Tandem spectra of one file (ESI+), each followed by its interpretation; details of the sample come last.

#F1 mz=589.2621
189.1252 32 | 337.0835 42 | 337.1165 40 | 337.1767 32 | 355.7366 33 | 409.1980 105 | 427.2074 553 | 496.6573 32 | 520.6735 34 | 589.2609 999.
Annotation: Ion formula C29H42NaO11+; adduct and structure open. (p = 0.90). Observed at 5.2 min.
Annotated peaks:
  m/z 189.1252 C11H18NaO+
  m/z 337.1767 C20H26NaO3+
  m/z 409.1980 C23H30NaO5+ (loss of C6H12O6)
  m/z 427.2074 C23H32NaO6+ (loss of C6H10O5)
  m/z 589.2609 C29H42NaO11+ (precursor)

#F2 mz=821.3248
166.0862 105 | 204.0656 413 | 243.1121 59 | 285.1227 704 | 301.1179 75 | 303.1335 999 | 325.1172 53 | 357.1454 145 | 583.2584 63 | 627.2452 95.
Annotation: Ion C41H49N4O14+, likely [M+H]+ of C41H48N4O14; structure open. Class: Tetrapyrroles and derivatives. (p = 0.97). Observed at 5.3 min.
Annotated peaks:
  m/z 166.0862 C9H12NO2+
  m/z 204.0656 C11H10NO3+
  m/z 243.1121 C14H15N2O2+
  m/z 285.1227 C16H17N2O3+
  m/z 301.1179 C16H17N2O4+
  m/z 303.1335 C16H19N2O4+
  m/z 325.1172 C18H17N2O4+
  m/z 357.1454 C19H21N2O5+
Structure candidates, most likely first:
  0.10 COC(=O)C1C(=O)c2c([nH]c(Cc3[nH]c(C=O)c(C)c3CCOC3OC(CO)C(O)C(O)C3O)c2C)C1c1[nH]c(C=C2NC(=O)C(C3CO3)=C2C)c(C)c1CCC(=O)O as [M+H]+ (in silico)
  0.04 Ep-PxB-2, COC(=O)C1C(=O)c2c([nH]c(Cc3[nH]c(C=O)c(C)c3CCOC3OC(CO)C(O)C(O)C3O)c2C)C1c1[nH]c(C=C2NC(=O)C(C(O)CO)=C2C)c(C)c1CCC(=O)O as [M+H-H2O]+
  0.03 COC(=O)C1C(=O)c2c([nH]c(Cc3[nH]c(C=O)c(C)c3CCOC3OC(CO)C=C(O)C3O)c2C)C1c1[nH]c(C=C2NC(=O)C(C(O)CO)=C2C)c(C)c1CCC(=O)O as [M+H]+ (in silico)
  0.83 something else

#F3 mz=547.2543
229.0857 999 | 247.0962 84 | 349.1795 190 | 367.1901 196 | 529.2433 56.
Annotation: Ion formula C29H39O10+; adduct and structure open. (p = 0.97). Observed at 5.3 min.
Annotated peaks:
  m/z 229.0857 C14H13O3+
  m/z 247.0962 C14H15O4+
  m/z 349.1795 C23H25O3+ (loss of C6H14O7)
  m/z 367.1901 C23H27O4+ (loss of C6H12O6)
  m/z 529.2433 C29H37O9+ (loss of H2O)

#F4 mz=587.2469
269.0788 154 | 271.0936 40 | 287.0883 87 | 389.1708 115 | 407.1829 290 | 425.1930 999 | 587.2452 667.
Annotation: Ion C29H40NaO11+, likely [M+Na]+ of C29H40O11; structure open. (p = 0.93). Observed at 5.3 min.
Annotated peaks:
  m/z 269.0788 C14H14NaO4+
  m/z 271.0936 C14H16NaO4+
  m/z 287.0883 C14H16NaO5+
  m/z 389.1708 C23H26NaO4+ (loss of C6H14O7)
  m/z 407.1829 C23H28NaO5+ (loss of C6H12O6)
  m/z 425.1930 C23H30NaO6+ (loss of C6H10O5)
  m/z 587.2452 C29H40NaO11+ (precursor)

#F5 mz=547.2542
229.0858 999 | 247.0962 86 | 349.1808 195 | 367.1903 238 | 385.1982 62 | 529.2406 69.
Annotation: Ion formula C29H39O10+; adduct and structure open. (p = 0.97). Observed at 5.3 min.
Annotated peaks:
  m/z 229.0858 C14H13O3+
  m/z 247.0962 C14H15O4+
  m/z 349.1808 C23H25O3+ (loss of C6H14O7)
  m/z 367.1903 C23H27O4+ (loss of C6H12O6)

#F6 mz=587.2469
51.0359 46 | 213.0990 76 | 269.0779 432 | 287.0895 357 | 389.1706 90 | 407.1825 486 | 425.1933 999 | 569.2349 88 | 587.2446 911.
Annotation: Ion C29H40NaO11+, likely [M+Na]+ of C29H40O11; structure open. (p = 0.92). Observed at 5.3 min.
Annotated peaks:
  m/z 269.0779 C14H14NaO4+
  m/z 287.0895 C14H16NaO5+
  m/z 407.1825 C23H28NaO5+ (loss of C6H12O6)
  m/z 425.1933 C23H30NaO6+ (loss of C6H10O5)
  m/z 569.2349 C29H38NaO10+ (loss of H2O)
  m/z 587.2446 C29H40NaO11+ (precursor)

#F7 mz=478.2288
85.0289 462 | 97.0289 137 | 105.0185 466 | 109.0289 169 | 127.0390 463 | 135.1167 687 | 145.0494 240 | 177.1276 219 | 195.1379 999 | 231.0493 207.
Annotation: Ion C21H36NO11+, likely [M+NH4]+ of C21H32O11; structure open. (p = 0.99). Observed at 5.3 min.
Annotated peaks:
  m/z 85.0289 C4H5O2+
  m/z 97.0289 C5H5O2+
  m/z 105.0185 C3H5O4+
  m/z 109.0289 C6H5O2+
  m/z 127.0390 C6H7O3+
  m/z 135.1167 C10H15+
  m/z 145.0494 C6H9O4+
  m/z 177.1276 C12H17O+
  m/z 195.1379 C12H19O2+
  m/z 231.0493 C9H11O7+
Structure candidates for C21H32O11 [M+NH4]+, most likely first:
  0.12 CCC=CCC1C(CC(=O)O)CCC1OC1OC(COC(=O)CC(=O)O)C(O)C(O)C1O (in silico)
  0.88 something else

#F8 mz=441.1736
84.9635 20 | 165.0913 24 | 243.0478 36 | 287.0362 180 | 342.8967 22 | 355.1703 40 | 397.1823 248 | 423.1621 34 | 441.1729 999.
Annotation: Ion C19H30NaO10+, likely [M+Na]+ of C19H30O10; structure open. (p = 0.94). Observed at 5.3 min.
Annotated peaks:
  m/z 165.0913 C10H13O2+
  m/z 243.0478 C8H12NaO7+ (loss of C11H18O3)
  m/z 287.0362 C9H12NaO9+ (loss of C10H18O)
  m/z 397.1823 C18H30NaO8+ (loss of CO2)
  m/z 423.1621 C19H28NaO9+ (loss of H2O)
  m/z 441.1729 C19H30NaO10+ (precursor)
Structure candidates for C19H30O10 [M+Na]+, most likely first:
  0.12 CC(C)C1=CC(OC2OC(COC(=O)CC(=O)O)C(O)C(O)C2O)C(C)(O)CC1
  0.08 C=CC(C)(O)CCC=C(C)COC1OC(COC(=O)CC(=O)O)C(O)C(O)C1O (in silico)
  0.80 something else

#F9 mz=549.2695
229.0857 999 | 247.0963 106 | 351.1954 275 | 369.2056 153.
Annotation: Ion formula C29H41O10+; adduct and structure open. (p = 0.94). Observed at 5.3 min.
Annotated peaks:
  m/z 229.0857 C14H13O3+
  m/z 247.0963 C14H15O4+
  m/z 351.1954 C23H27O3+ (loss of C6H14O7)
  m/z 369.2056 C23H29O4+ (loss of C6H12O6)

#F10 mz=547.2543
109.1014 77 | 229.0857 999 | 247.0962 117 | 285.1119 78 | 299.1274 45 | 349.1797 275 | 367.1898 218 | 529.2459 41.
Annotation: Ion formula C29H39O10+; adduct and structure open. (p = 0.97). Observed at 5.3 min.
Annotated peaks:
  m/z 109.1014 C8H13+
  m/z 229.0857 C14H13O3+
  m/z 247.0962 C14H15O4+
  m/z 285.1119 C17H17O4+
  m/z 299.1274 C18H19O4+
  m/z 349.1797 C23H25O3+ (loss of C6H14O7)
  m/z 367.1898 C23H27O4+ (loss of C6H12O6)
  m/z 529.2459 C29H37O9+ (loss of H2O)

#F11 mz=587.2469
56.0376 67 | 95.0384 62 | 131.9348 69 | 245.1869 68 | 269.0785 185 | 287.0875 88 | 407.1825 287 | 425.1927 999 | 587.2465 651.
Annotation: Ion C29H40NaO11+, likely [M+Na]+ of C29H40O11; structure open. (p = 0.92). Observed at 5.3 min.
Annotated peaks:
  m/z 245.1869 C15H26NaO+
  m/z 269.0785 C14H14NaO4+
  m/z 407.1825 C23H28NaO5+ (loss of C6H12O6)
  m/z 425.1927 C23H30NaO6+ (loss of C6H10O5)
  m/z 587.2465 C29H40NaO11+ (precursor)

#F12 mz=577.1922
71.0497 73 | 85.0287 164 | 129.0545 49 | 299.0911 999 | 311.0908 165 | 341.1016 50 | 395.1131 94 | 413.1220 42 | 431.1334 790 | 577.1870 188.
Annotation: Ion C28H33O13+, likely [M+H]+ of C28H32O13; structure open. Class: Flavonoids. (p = 0.98). Observed at 5.4 min.
Annotated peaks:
  m/z 71.0497 C4H7O+
  m/z 85.0287 C4H5O2+
  m/z 129.0545 C6H9O3+
  m/z 299.0911 C17H15O5+
  m/z 311.0908 C18H15O5+
  m/z 341.1016 C19H17O6+
  m/z 395.1131 C22H19O7+ (loss of C6H14O6)
  m/z 413.1220 C22H21O8+ (loss of C6H12O5)
  m/z 431.1334 C22H23O9+ (loss of C6H10O4)
  m/z 577.1870 C28H33O13+ (precursor)

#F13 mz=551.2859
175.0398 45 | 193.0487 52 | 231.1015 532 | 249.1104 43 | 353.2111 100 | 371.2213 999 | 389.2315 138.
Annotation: Ion formula C29H43O10+; adduct and structure open. (p = 0.98). Observed at 5.4 min.
Annotated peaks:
  m/z 175.0398 C10H7O3+
  m/z 193.0487 C10H9O4+
  m/z 231.1015 C14H15O3+
  m/z 353.2111 C23H29O3+ (loss of C6H14O7)
  m/z 371.2213 C23H31O4+ (loss of C6H12O6)
  m/z 389.2315 C23H33O5+ (loss of C6H10O5)

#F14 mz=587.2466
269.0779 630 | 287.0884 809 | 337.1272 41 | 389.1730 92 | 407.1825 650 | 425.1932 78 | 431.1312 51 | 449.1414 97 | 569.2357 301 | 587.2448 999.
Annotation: Ion C29H40NaO11+, likely [M+Na]+ of C29H40O11; structure open. (p = 0.91). Observed at 5.4 min.
Annotated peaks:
  m/z 269.0779 C14H14NaO4+
  m/z 287.0884 C14H16NaO5+
  m/z 389.1730 C23H26NaO4+ (loss of C6H14O7)
  m/z 407.1825 C23H28NaO5+ (loss of C6H12O6)
  m/z 425.1932 C23H30NaO6+ (loss of C6H10O5)
  m/z 431.1312 C20H24NaO9+ (loss of C9H16O2)
  m/z 449.1414 C20H26NaO10+ (loss of C9H14O)
  m/z 569.2357 C29H38NaO10+ (loss of H2O)
  m/z 587.2448 C29H40NaO11+ (precursor)

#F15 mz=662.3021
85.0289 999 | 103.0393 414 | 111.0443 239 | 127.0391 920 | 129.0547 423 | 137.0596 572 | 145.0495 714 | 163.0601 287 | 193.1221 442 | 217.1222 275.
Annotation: Ion C30H48NO15+, likely [M+NH4]+ of C30H44O15; structure open. (p = 0.99). Observed at 5.4 min.
Annotated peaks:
  m/z 85.0289 C4H5O2+
  m/z 103.0393 C4H7O3+
  m/z 111.0443 C6H7O2+
  m/z 127.0391 C6H7O3+
  m/z 129.0547 C6H9O3+
  m/z 137.0596 C8H9O2+
  m/z 145.0495 C6H9O4+
  m/z 163.0601 C6H11O5+
  m/z 193.1221 C12H17O2+
  m/z 217.1222 C14H17O2+

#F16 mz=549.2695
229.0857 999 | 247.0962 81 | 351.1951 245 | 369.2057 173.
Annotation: Ion formula C29H41O10+; adduct and structure open. (p = 0.94). Observed at 5.4 min.
Annotated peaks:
  m/z 229.0857 C14H13O3+
  m/z 247.0962 C14H15O4+
  m/z 351.1951 C23H27O3+ (loss of C6H14O7)
  m/z 369.2057 C23H29O4+ (loss of C6H12O6)

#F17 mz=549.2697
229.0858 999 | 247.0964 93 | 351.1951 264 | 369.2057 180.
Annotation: Ion formula C29H41O10+; adduct and structure open. (p = 0.94). Observed at 5.4 min.
Annotated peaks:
  m/z 229.0858 C14H13O3+
  m/z 247.0964 C14H15O4+
  m/z 351.1951 C23H27O3+ (loss of C6H14O7)
  m/z 369.2057 C23H29O4+ (loss of C6H12O6)

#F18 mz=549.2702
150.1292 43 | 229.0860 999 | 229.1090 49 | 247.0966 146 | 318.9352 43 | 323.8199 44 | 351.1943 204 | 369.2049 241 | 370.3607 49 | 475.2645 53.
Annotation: Ion formula C29H41O10+; adduct and structure open. (p = 0.94). Observed at 5.5 min.
Annotated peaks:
  m/z 229.0860 C14H13O3+
  m/z 247.0966 C14H15O4+
  m/z 351.1943 C23H27O3+ (loss of C6H14O7)
  m/z 369.2049 C23H29O4+ (loss of C6H12O6)

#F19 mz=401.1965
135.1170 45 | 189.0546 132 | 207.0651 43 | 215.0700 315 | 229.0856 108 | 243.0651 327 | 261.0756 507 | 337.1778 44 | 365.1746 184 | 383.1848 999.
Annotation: Ion formula C23H29O6+; adduct and structure open. (p = 1.00). Observed at 5.5 min.
Annotated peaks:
  m/z 135.1170 C10H15+
  m/z 189.0546 C11H9O3+
  m/z 207.0651 C11H11O4+ (loss of C12H18O2)
  m/z 215.0700 C13H11O3+ (loss of C10H18O3)
  m/z 229.0856 C14H13O3+ (loss of C9H16O3)
  m/z 243.0651 C14H11O4+ (loss of C9H18O2)
  m/z 261.0756 C14H13O5+ (loss of C9H16O)
  m/z 365.1746 C23H25O4+ (loss of 2 H2O)
  m/z 383.1848 C23H27O5+ (loss of H2O)

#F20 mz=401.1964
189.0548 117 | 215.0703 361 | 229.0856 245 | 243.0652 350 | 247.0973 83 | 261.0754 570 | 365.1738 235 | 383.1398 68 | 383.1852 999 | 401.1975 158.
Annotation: Ion formula C23H29O6+; adduct and structure open. (p = 1.00). Observed at 5.5 min.
Annotated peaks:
  m/z 189.0548 C11H9O3+
  m/z 215.0703 C13H11O3+ (loss of C10H18O3)
  m/z 229.0856 C14H13O3+ (loss of C9H16O3)
  m/z 243.0652 C14H11O4+ (loss of C9H18O2)
  m/z 247.0973 C14H15O4+ (loss of C9H14O2)
  m/z 261.0754 C14H13O5+ (loss of C9H16O)
  m/z 365.1738 C23H25O4+ (loss of 2 H2O)
  m/z 383.1852 C23H27O5+ (loss of H2O)
  m/z 401.1975 C23H29O6+ (precursor)

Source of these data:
Source: Peperomia obtusifolia
Mass spectrometer: Orbitrap Fusion
Setting: botanical garden, adult live plants
Material: stem
Project: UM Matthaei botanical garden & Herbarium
